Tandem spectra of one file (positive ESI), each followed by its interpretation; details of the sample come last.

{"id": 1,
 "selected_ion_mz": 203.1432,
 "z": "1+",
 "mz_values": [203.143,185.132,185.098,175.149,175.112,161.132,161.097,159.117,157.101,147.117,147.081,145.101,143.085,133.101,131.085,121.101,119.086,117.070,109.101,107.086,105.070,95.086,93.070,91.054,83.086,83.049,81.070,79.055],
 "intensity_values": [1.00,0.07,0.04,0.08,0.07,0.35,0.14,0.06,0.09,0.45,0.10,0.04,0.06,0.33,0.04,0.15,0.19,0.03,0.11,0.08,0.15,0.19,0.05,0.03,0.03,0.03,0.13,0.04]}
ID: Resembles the [M+H-2H2O]+ spectrum of Dihydrojasmonic Acid (CCCCCC1C(=O)CCC1CC(=O)O, m/z 177.1274); the precursor differs by +C2H2. That gives C14H19O+. Likely change: C2H2 more (two carbons and a double bond). Treat the relationship as a lead only. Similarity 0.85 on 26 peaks. tR 10.0 min.
Peaks: 79.055 C6H7+ (C8H12O lost) | 81.070 C6H9+ (C8H10O lost) | 83.049 C5H7O+ (C9H12 lost) | 83.086 C6H11+ (C8H8O lost) | 91.054 C7H7+ (C7H12O lost) | 93.070 C7H9+ (C7H10O lost) | 95.086 C7H11+ (C7H8O lost) | 105.070 C8H9+ (C6H10O lost) | 107.086 C8H11+ (C6H8O lost) | 109.101 C8H13+ (C6H6O lost) | 117.070 C9H9+ (C5H10O lost) | 119.086 C9H11+ (C5H8O lost) | 121.101 C9H13+ (C5H6O lost) | 131.085 C10H11+ (C4H8O lost) | 133.101 C10H13+ (C4H6O lost) | 143.085 C11H11+ (C3H8O lost) | 145.101 C11H13+ (C3H6O lost) | 147.081 C10H11O+ (C4H8 lost) | 147.117 C11H15+ (C3H4O lost) | 157.101 C12H13+ (C2H6O lost) | 159.117 C12H15+ (C2H4O lost) | 161.097 C11H13O+ (C3H6 lost) | 161.132 C12H17+ (C2H2O lost) | 175.112 C12H15O+ (C2H4 lost) | 175.149 C13H19+ (CO lost) | 185.132 C14H17+ (H2O lost) | 203.143 precursor

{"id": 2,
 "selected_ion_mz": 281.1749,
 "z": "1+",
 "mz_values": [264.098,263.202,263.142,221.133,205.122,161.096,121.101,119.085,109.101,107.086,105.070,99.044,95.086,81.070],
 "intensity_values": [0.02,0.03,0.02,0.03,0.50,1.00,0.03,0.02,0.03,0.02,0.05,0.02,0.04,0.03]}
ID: Likely formula C16H24O4 ([M+H]+, ion C16H25O4+). Confidence 0.99. tR 10.2 min.
Candidates for C16H24O4 [M+H]+, with the chance of each: COCCOCCOC(=O)c1ccc(C(C)(C)C)cc1 (in silico) 18% | none of these 82%
Peaks: 105.070 C8H9+ (C8H16O4 lost) | 161.096 C11H13O+ (C5H12O3 lost) | 205.122 C13H17O2+ (C3H8O2 lost)

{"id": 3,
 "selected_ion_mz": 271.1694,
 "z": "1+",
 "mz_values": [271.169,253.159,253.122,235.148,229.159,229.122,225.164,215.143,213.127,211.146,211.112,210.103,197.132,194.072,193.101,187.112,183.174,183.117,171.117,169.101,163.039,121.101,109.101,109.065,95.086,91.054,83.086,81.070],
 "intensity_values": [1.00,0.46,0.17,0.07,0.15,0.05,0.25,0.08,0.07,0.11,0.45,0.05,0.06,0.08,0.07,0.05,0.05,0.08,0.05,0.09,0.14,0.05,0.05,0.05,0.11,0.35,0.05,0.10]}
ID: Composition C18H23O2+; not identified further. Confidence 1.00. tR 9.9 min.
Peaks: 81.070 C6H9+ (C12H14O2 lost) | 83.086 C6H11+ (C12H12O2 lost) | 91.054 C7H7+ (C11H16O2 lost) | 95.086 C7H11+ (C11H12O2 lost) | 109.065 C7H9O+ (C11H14O lost) | 109.101 C8H13+ (C10H10O2 lost) | 121.101 C9H13+ (C9H10O2 lost) | 169.101 C13H13+ (C5H10O2 lost) | 171.117 C13H15+ (C5H8O2 lost) | 183.117 C14H15+ (C4H8O2 lost) | 187.112 C13H15O+ (C5H8O lost) | 193.101 C15H13+ (C3H10O2 lost) | 197.132 C15H17+ (C3H6O2 lost) | 210.103 C15H14O+• | 211.112 C15H15O+ (C3H8O lost) | 213.127 C15H17O+ (C3H6O lost) | 215.143 C15H19O+ (C3H4O lost) | 225.164 C17H21+ (CH2O2 lost) | 229.122 C15H17O2+ (C3H6 lost) | 229.159 C16H21O+ (C2H2O lost) | 235.148 C18H19+ (2 H2O lost) | 253.159 C18H21O+ (H2O lost) | 271.169 precursor

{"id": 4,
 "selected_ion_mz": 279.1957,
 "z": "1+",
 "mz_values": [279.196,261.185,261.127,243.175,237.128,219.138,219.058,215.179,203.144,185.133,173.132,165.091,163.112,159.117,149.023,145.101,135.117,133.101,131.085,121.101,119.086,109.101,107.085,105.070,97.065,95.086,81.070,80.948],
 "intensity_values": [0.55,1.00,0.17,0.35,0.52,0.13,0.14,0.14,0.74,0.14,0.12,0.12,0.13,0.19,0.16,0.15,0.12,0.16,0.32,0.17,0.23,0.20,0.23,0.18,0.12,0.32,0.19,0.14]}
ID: Composition C17H27O3+; not identified further. Confidence 1.00. tR 9.8 min.
Peaks: 81.070 C6H9+ (C11H18O3 lost) | 95.086 C7H11+ (C10H16O3 lost) | 97.065 C6H9O+ (C11H18O2 lost) | 105.070 C8H9+ (C9H18O3 lost) | 107.085 C8H11+ (C9H16O3 lost) | 109.101 C8H13+ (C9H14O3 lost) | 119.086 C9H11+ (C8H16O3 lost) | 121.101 C9H13+ (C8H14O3 lost) | 131.085 C10H11+ (C7H16O3 lost) | 133.101 C10H13+ (C7H14O3 lost) | 135.117 C10H15+ (C7H12O3 lost) | 145.101 C11H13+ (C6H14O3 lost) | 159.117 C12H15+ (C5H12O3 lost) | 163.112 C11H15O+ (C6H12O2 lost) | 165.091 C10H13O2+ (C7H14O lost) | 173.132 C13H17+ (C4H10O3 lost) | 185.133 C14H17+ (C3H10O3 lost) | 203.144 C14H19O+ (C3H8O2 lost) | 215.179 C16H23+ (CH2O2 + H2O lost) | 219.138 C14H19O2+ (C3H8O lost) | 243.175 C17H23O+ (2 H2O lost) | 261.185 C17H25O2+ (H2O lost) | 279.196 precursor

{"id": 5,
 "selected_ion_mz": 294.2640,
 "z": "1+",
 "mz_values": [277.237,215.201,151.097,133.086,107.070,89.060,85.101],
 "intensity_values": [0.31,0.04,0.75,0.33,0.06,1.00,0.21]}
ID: Likely formula C15H32O4 ([M+NH4]+, ion C15H36NO4+). Class: Organooxygen compounds. Confidence 0.99. tR 10.1 min.
Candidates for C15H32O4 [M+NH4]+, with the chance of each: 2-[2-(2-nonoxyethoxy)ethoxy]ethanol, CCCCCCCCCOCCOCCOCCO 45% | 2-[2-[2-(7-methyloctoxy)ethoxy]ethoxy]ethanol, CC(C)CCCCCCOCCOCCOCCO 4% | none of these 51%
Peaks: 85.101 C6H13+ | 107.070 C4H11O3+ (C11H25NO lost) | 151.097 C6H15O4+ (C9H21N lost) | 277.237 C15H33O4+ (NH3 lost)

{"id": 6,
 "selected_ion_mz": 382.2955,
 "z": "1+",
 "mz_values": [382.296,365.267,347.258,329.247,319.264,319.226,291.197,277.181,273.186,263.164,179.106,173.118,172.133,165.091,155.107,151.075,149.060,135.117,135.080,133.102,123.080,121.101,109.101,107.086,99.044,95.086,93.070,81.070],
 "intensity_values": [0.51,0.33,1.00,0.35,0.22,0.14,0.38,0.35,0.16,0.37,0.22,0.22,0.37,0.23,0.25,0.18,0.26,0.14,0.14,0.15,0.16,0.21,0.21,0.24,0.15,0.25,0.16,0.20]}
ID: Composition C22H40NO4+; not identified further. Confidence 1.00. tR 9.9 min.
Peaks: 81.070 C6H9+ | 93.070 C7H9+ | 95.086 C7H11+ | 99.044 C5H7O2+ | 107.086 C8H11+ | 109.101 C8H13+ | 121.101 C9H13+ | 123.080 C8H11O+ | 133.102 C10H13+ | 135.080 C9H11O+ | 135.117 C10H15+ | 149.060 C9H9O2+ | 151.075 C9H11O2+ | 155.107 C9H15O2+ | 165.091 C10H13O2+ | 172.133 C9H18NO2+ | 173.118 C9H17O3+ | 179.106 C11H15O2+ | 319.226 C20H31O3+ (C2H9NO lost) | 319.264 C21H35O2+ (CH5NO2 lost) | 347.258 C22H35O3+ (H2O + NH3 lost) | 382.296 precursor

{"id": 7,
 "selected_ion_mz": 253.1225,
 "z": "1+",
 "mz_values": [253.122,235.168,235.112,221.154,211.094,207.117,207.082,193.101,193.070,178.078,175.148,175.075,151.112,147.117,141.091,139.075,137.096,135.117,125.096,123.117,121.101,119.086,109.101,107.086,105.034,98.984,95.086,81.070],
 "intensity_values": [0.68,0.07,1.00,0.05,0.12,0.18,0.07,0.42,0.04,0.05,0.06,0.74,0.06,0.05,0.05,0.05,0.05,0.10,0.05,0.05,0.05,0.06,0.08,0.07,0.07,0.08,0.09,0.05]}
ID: Composition C17H17O2+; not identified further. Confidence 1.00. tR 9.9 min.
Peaks: 81.070 C6H9+ (C11H8O2 lost) | 95.086 C7H11+ (C10H6O2 lost) | 105.034 C7H5O+ (C10H12O lost) | 107.086 C8H11+ (C9H6O2 lost) | 119.086 C9H11+ (C8H6O2 lost) | 121.101 C9H13+ (C8H4O2 lost) | 137.096 C9H13O+ (C8H4O lost) | 139.075 C8H11O2+ (C9H6 lost) | 175.075 C11H11O2+ (C6H6 lost) | 193.101 C15H13+ (C2H4O2 lost) | 207.117 C16H15+ (CH2O2 lost) | 235.112 C17H15O+ (H2O lost) | 253.122 precursor

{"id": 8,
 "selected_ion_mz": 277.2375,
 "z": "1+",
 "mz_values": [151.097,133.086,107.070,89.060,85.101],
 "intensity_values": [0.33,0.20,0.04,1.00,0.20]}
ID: Composition C15H33O4+; not identified further. Class: Organooxygen compounds. Confidence 1.00. tR 10.1 min.
Peaks: 85.101 C6H13+ (C9H20O4 lost) | 107.070 C4H11O3+ (C11H22O lost) | 151.097 C6H15O4+ (C9H18 lost)

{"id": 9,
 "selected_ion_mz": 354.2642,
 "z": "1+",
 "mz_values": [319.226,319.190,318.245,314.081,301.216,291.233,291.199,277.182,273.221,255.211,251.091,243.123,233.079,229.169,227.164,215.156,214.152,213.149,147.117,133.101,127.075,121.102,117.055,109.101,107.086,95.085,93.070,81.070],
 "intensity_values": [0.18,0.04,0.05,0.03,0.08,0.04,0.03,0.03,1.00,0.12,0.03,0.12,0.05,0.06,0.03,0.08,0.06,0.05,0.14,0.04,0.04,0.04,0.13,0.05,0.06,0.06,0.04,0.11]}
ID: Likely formula C20H32O4 ([M+NH4]+, ion C20H36NO4+). Class: Prenol lipids. Confidence 0.93. tR 9.9 min.
Peaks: 81.070 C6H9+ | 95.085 C7H11+ | 107.086 C8H11+ | 109.101 C8H13+ | 117.055 C5H9O3+ | 121.102 C9H13+ | 133.101 C10H13+ | 147.117 C11H15+ | 213.149 C12H21O3+ (C8H15NO lost) | 255.211 C19H27+ (CH9NO4 lost) | 273.221 C19H29O+ (CH7NO3 lost) | 291.233 C19H31O2+ (CH5NO2 lost) | 301.216 C20H29O2+ (2 H2O + NH3 lost) | 319.226 C20H31O3+ (H2O + NH3 lost)

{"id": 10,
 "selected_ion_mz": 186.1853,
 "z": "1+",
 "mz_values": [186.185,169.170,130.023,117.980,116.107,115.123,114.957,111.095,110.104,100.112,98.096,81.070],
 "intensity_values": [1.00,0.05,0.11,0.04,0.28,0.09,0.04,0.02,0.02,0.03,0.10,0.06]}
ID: Likely formula C11H23NO ([M+H]+, ion C11H24NO+). Confidence 0.97. tR 10.0 min.
Candidates for C11H23NO [M+H]+, with the chance of each: 4-methyl-N-(2-methylbutyl)pentanamide, CCC(C)CNC(=O)CCC(C)C 11% | none of these 89%
Peaks: 81.070 C6H9+ (C5H15NO lost) | 98.096 C6H12N+ (C5H12O lost) | 100.112 C6H14N+ (C5H10O lost) | 116.107 C6H14NO+ (C5H10 lost) | 186.185 precursor

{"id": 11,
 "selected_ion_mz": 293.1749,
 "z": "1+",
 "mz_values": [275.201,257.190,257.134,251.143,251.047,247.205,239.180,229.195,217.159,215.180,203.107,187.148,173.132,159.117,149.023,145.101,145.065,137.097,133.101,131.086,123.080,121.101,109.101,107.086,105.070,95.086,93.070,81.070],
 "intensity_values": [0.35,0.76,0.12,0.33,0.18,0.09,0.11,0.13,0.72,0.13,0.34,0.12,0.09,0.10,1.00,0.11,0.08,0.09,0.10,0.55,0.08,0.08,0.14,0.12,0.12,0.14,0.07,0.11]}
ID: Likely formula C17H24O4 ([M+H]+, ion C17H25O4+). Confidence 0.94. tR 9.9 min.
Peaks: 81.070 C6H9+ | 93.070 C7H9+ | 95.086 C7H11+ (C10H14O4 lost) | 105.070 C8H9+ (C9H16O4 lost) | 107.086 C8H11+ (C9H14O4 lost) | 109.101 C8H13+ (C9H12O4 lost) | 121.101 C9H13+ (C8H12O4 lost) | 123.080 C8H11O+ (C9H14O3 lost) | 131.086 C10H11+ (C7H14O4 lost) | 133.101 C10H13+ (C7H12O4 lost) | 137.097 C9H13O+ (C8H12O3 lost) | 145.065 C10H9O+ (C7H16O3 lost) | 145.101 C11H13+ (C6H12O4 lost) | 149.023 C8H5O3+ (C9H20O lost) | 159.117 C12H15+ (C5H10O4 lost) | 173.132 C13H17+ (C4H8O4 lost) | 187.148 C14H19+ (C3H6O4 lost) | 203.107 C13H15O2+ (C4H10O2 lost) | 215.180 C16H23+ (CH2O4 lost) | 217.159 C15H21O+ (C2H4O3 lost)

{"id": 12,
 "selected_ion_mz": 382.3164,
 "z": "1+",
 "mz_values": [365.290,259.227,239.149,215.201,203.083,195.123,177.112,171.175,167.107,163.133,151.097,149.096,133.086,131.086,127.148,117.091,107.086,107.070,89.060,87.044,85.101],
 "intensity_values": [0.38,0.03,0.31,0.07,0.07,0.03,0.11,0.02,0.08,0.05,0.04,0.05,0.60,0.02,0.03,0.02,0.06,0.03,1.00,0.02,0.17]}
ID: Likely formula C19H40O6 ([M+NH4]+, ion C19H44NO6+). Class: Organooxygen compounds. Confidence 0.99. tR 10.1 min.
Candidates for C19H40O6 [M+NH4]+, with the chance of each: 3,6,9,12,15-Pentaoxatetracosan-1-ol, CCCCCCCCCOCCOCCOCCOCCOCCO 30% | CC(C)CCCCCCOCCOCCOCCOCCOCCO 5% | CCCCCC(C)CCOCCOCCOCCOCCOCCO 3% | none of these 62%
Peaks: 85.101 C6H13+ | 89.060 C4H9O2+ | 107.086 C8H11+ | 133.086 C6H13O3+ | 149.096 C10H13O+ | 151.097 C6H15O4+ | 163.133 C8H19O3+ | 167.107 C10H15O2+ | 177.112 C8H17O4+ | 239.149 C10H23O6+ (C9H21N lost) | 365.290 C19H41O6+ (NH3 lost)

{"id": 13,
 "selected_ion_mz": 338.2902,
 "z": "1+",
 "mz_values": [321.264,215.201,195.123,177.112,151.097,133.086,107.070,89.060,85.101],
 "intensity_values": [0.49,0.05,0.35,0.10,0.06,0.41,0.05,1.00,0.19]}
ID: Likely formula C17H36O5 ([M+NH4]+, ion C17H40NO5+). Class: Organooxygen compounds. Confidence 1.00. tR 10.1 min.
Candidates for C17H36O5 [M+NH4]+, with the chance of each: 2-[2-[2-(2-nonoxyethoxy)ethoxy]ethoxy]ethanol, CCCCCCCCCOCCOCCOCCOCCO 34% | 2-[2-[2-[2-(7-methyloctoxy)ethoxy]ethoxy]ethoxy]ethanol, CC(C)CCCCCCOCCOCCOCCOCCO 6% | none of these 60%
Peaks: 85.101 C6H13+ | 107.070 C4H11O3+ | 151.097 C6H15O4+ (C11H25NO lost) | 195.123 C8H19O5+ (C9H21N lost) | 321.264 C17H37O5+ (NH3 lost)

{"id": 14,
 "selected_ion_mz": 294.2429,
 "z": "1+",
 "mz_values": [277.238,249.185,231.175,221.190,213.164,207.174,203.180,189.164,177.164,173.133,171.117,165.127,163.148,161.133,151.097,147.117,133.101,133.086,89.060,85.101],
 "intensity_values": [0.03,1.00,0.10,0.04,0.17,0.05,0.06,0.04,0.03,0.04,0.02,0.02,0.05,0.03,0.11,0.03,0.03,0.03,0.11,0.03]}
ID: Composition C18H32NO2+; not identified further. Confidence 1.00. tR 10.0 min.
Peaks: 163.148 C12H19+ (C6H13NO2 lost) | 189.164 C14H21+ (C4H11NO2 lost) | 203.180 C15H23+ (C3H9NO2 lost) | 207.174 C14H23O+ (C4H9NO lost) | 213.164 C16H21+ (C2H11NO2 lost) | 231.175 C16H23O+ (C2H9NO lost) | 249.185 C16H25O2+ (C2H7N lost)

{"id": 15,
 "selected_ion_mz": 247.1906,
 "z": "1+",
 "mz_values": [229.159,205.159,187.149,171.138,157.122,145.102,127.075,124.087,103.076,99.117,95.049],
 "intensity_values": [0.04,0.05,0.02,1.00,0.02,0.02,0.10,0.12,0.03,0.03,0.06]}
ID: Likely formula C13H26O4 ([M+H]+, ion C13H27O4+). Confidence 0.95. tR 10.1 min.
Peaks: 95.049 C6H7O+ (C7H20O3 lost) | 127.075 C7H11O2+ (C6H16O2 lost) | 171.138 C10H19O2+ (C3H8O2 lost)

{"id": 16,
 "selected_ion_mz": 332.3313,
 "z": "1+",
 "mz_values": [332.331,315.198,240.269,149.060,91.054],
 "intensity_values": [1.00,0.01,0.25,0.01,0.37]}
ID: Composition C23H42N+; not identified further. Class: Benzene and substituted derivatives. Confidence 1.00. tR 10.2 min.
Peaks: 91.054 C7H7+ | 240.269 C16H34N+ (C7H8 lost) | 332.331 precursor

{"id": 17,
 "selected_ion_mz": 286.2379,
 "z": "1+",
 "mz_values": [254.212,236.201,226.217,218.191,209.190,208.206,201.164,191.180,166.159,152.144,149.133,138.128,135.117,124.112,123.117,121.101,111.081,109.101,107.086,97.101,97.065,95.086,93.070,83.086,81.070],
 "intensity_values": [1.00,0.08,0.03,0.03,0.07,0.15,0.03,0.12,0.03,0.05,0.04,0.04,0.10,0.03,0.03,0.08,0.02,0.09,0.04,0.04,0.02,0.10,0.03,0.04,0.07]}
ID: Composition C16H32NO3+; not identified further. Confidence 1.00. tR 10.0 min.
Peaks: 81.070 C6H9+ | 95.086 C7H11+ (C9H21NO3 lost) | 109.101 C8H13+ (C8H19NO3 lost) | 121.101 C9H13+ (C7H19NO3 lost) | 135.117 C10H15+ (C6H17NO3 lost) | 138.128 C9H16N+ (C7H16O3 lost) | 152.144 C10H18N+ (C6H14O3 lost) | 191.180 C14H23+ (C2H9NO3 lost) | 208.206 C14H26N+ (C2H6O3 lost) | 209.190 C14H25O+ (C2H7NO2 lost) | 236.201 C15H26NO+ (CH6O2 lost) | 254.212 C15H28NO2+ (CH4O lost)

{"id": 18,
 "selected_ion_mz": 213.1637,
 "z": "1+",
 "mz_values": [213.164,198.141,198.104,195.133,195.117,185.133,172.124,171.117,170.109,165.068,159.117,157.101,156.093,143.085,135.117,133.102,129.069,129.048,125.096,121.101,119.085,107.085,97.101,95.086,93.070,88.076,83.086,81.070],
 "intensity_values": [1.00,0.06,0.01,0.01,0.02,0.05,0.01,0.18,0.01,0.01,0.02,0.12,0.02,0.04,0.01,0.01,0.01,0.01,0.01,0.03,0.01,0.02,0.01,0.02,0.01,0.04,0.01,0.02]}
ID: Composition C16H21+; not identified further. Confidence 1.00. tR 10.0 min.
Peaks: 81.070 C6H9+ (C10H12 lost) | 83.086 C6H11+ (C10H10 lost) | 93.070 C7H9+ (C9H12 lost) | 95.086 C7H11+ (C9H10 lost) | 97.101 C7H13+ (C9H8 lost) | 107.085 C8H11+ (C8H10 lost) | 119.085 C9H11+ (C7H10 lost) | 121.101 C9H13+ (C7H8 lost) | 129.069 C10H9+ (C6H12 lost) | 133.102 C10H13+ (C6H8 lost) | 135.117 C10H15+ (C6H6 lost) | 143.085 C11H11+ (C5H10 lost) | 157.101 C12H13+ (C4H8 lost) | 159.117 C12H15+ (C4H6 lost) | 171.117 C13H15+ (C3H6 lost) | 185.133 C14H17+ (C2H4 lost) | 198.141 C15H18+• | 213.164 precursor

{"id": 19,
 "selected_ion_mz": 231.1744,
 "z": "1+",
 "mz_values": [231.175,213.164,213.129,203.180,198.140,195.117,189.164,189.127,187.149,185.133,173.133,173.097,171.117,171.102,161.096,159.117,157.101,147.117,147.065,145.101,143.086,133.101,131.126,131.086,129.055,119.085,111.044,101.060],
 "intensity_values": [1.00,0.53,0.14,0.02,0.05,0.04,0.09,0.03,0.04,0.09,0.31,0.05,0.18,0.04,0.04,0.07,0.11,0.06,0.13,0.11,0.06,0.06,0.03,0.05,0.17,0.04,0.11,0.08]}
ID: Ion formula probably C16H23O+. Confidence 0.67. tR 10.0 min.
Peaks: 119.085 C9H11+ (C7H12O lost) | 131.086 C10H11+ (C6H12O lost) | 133.101 C10H13+ (C6H10O lost) | 143.086 C11H11+ (C5H12O lost) | 145.101 C11H13+ (C5H10O lost) | 147.117 C11H15+ (C5H8O lost) | 157.101 C12H13+ (C4H10O lost) | 159.117 C12H15+ (C4H8O lost) | 161.096 C11H13O+ (C5H10 lost) | 171.117 C13H15+ (C3H8O lost) | 173.097 C12H13O+ (C4H10 lost) | 173.133 C13H17+ (C3H6O lost) | 185.133 C14H17+ (C2H6O lost) | 187.149 C14H19+ (C2H4O lost) | 189.127 C13H17O+ (C3H6 lost) | 189.164 C14H21+ (C2H2O lost) | 203.180 C15H23+ (CO lost) | 213.164 C16H21+ (H2O lost) | 231.175 precursor

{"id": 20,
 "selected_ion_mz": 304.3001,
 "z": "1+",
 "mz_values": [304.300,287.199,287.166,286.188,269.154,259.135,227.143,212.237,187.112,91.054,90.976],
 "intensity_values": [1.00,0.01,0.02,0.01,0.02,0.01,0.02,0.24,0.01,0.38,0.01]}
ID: [M]+ of C21H38N: Benzododecinium, CCCCCCCCCCCC[N+](C)(C)Cc1ccccc1, or an isomer much like it. Class: Benzene and substituted derivatives. Confidence 0.96. tR 9.9 min.
Candidates for C21H38N [M]+, with the chance of each: Benzododecinium, CCCCCCCCCCCC[N+](C)(C)Cc1ccccc1 96% | none of these 4%
Peaks: 91.054 C7H7+ | 212.237 C14H30N+ (C7H8 lost) | 304.300 precursor

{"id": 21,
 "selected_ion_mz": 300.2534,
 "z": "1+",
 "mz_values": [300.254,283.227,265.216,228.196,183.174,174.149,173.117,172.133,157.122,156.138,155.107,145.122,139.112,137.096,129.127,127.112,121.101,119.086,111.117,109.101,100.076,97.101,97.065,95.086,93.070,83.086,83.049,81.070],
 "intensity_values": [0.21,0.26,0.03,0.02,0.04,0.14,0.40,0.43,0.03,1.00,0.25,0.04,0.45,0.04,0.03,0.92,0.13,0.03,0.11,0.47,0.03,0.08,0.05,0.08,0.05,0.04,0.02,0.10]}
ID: Composition C17H34NO3+; not identified further. Confidence 0.99. tR 10.1 min.
Peaks: 81.070 C6H9+ | 93.070 C7H9+ | 95.086 C7H11+ | 97.065 C6H9O+ | 97.101 C7H13+ | 109.101 C8H13+ (C9H21NO3 lost) | 111.117 C8H15+ (C9H19NO3 lost) | 121.101 C9H13+ (C8H21NO3 lost) | 127.112 C8H15O+ (C9H19NO2 lost) | 137.096 C9H13O+ (C8H21NO2 lost) | 139.112 C9H15O+ (C8H19NO2 lost) | 155.107 C9H15O2+ (C8H19NO lost) | 156.138 C9H18NO+ (C8H16O2 lost) | 172.133 C9H18NO2+ (C8H16O lost) | 173.117 C9H17O3+ (C8H17N lost) | 174.149 C9H20NO2+ (C8H14O lost) | 283.227 C17H31O3+ (NH3 lost) | 300.254 precursor

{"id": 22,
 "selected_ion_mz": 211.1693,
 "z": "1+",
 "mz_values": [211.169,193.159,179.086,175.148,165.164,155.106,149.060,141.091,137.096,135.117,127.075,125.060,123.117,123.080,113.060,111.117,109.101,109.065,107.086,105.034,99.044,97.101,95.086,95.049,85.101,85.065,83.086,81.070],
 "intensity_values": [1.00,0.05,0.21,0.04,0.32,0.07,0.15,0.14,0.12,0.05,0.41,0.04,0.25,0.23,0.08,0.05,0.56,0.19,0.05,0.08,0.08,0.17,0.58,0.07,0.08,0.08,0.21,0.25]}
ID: Likely formula C13H22O2 ([M+H]+, ion C13H23O2+). Confidence 0.94. tR 10.2 min.
Candidates for C13H22O2 [M+H]+, with the chance of each: 2-heptyl-3,4-dimethyl-2H-furan-5-one, CCCCCCCC1OC(=O)C(C)=C1C 17% | 5-methyl-3-(5-methylheptyl)furan-2(5H)-one, CCC(C)CCCCC1=CC(C)OC1=O 4% | 3-nonylideneoxolan-2-one, CCCCCCCCC=C1CCOC1=O 3% | none of these 76%
Peaks: 81.070 C6H9+ (C7H14O2 lost) | 83.086 C6H11+ (C7H12O2 lost) | 85.065 C5H9O+ (C8H14O lost) | 85.101 C6H13+ (C7H10O2 lost) | 95.049 C6H7O+ (C7H16O lost) | 95.086 C7H11+ (C6H12O2 lost) | 97.101 C7H13+ (C6H10O2 lost) | 99.044 C5H7O2+ (C8H16 lost) | 107.086 C8H11+ (C5H12O2 lost) | 109.065 C7H9O+ (C6H14O lost) | 109.101 C8H13+ (C5H10O2 lost) | 111.117 C8H15+ (C5H8O2 lost) | 113.060 C6H9O2+ (C7H14 lost) | 123.080 C8H11O+ (C5H12O lost) | 123.117 C9H15+ (C4H8O2 lost) | 125.060 C7H9O2+ (C6H14 lost) | 127.075 C7H11O2+ (C6H12 lost) | 135.117 C10H15+ (C3H8O2 lost) | 137.096 C9H13O+ (C4H10O lost) | 141.091 C8H13O2+ (C5H10 lost) | 155.106 C9H15O2+ (C4H8 lost) | 165.164 C12H21+ (CH2O2 lost) | 175.148 C13H19+ (2 H2O lost) | 193.159 C13H21O+ (H2O lost) | 211.169 precursor

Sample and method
Source given for the study: environmental samples
Instrument: Q Exactive
Study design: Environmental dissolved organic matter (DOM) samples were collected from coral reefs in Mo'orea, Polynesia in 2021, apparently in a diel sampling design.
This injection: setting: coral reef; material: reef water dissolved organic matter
Title: Moorea2021 Diel PearlJam Recharge
